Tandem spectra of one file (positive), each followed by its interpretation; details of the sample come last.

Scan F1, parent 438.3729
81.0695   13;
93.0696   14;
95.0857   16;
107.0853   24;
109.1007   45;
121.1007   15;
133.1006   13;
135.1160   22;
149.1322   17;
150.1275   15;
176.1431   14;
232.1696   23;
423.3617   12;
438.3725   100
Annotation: Fragments: 232.1696 C15H22NO+, 135.1160 C10H15+, 109.1007 C8H13+, 107.0853 C8H11+. Ion formula C30H48NO+; adduct and structure open. RT = 1042 s.
Ranked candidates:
C=C(C)C1CCC2(C)C(CCC3C4C5OCC4(CCC5(C)C)CCC32C)C1(C)CCC#N as [M+H]+ 0.07
CC1(C)CCC23CCC4(C)C(CCC5C6(C)CCC(=NO)C(C)(C)C6CCC54C)C2C1OC3 as [M+H-H2O]+ 0.04
other 0.89

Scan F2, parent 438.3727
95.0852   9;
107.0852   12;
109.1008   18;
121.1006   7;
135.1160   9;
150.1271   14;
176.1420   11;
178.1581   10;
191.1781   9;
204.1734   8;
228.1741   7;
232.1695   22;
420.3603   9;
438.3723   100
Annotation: Assigned ions: 232.1695 C15H22NO+, 109.1008 C8H13+. C30H48NO+; most likely C30H47NO as [M+H]+. No structure assigned. RT = 1043 s

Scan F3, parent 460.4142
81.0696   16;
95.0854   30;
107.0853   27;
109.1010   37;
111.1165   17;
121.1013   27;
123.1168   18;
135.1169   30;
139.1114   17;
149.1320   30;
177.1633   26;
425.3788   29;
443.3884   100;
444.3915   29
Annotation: Peaks explained: 443.3884 C30H51O2+, 109.1010 C8H13+, 95.0854 C7H11+. Ion formula C30H54NO2+; adduct and structure open. RT = 1046 s

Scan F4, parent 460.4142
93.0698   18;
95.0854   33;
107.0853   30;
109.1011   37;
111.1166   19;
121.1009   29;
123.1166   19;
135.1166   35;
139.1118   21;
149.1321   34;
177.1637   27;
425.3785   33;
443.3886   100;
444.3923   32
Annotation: Peaks explained: 443.3886 C30H51O2+, 135.1166 C10H15+, 109.1011 C8H13+. Ion formula C30H54NO2+; adduct and structure open. RT = 1050 s

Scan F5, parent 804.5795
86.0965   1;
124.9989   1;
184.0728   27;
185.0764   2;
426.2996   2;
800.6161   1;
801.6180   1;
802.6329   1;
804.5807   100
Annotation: Unknown. RT = 1053 s

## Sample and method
Source: Hyrtios (sponge)
Extract: dichloromethane-methanol (1:1)
Setting: Solomon Islands
Material: frozen sponge tissue
Method: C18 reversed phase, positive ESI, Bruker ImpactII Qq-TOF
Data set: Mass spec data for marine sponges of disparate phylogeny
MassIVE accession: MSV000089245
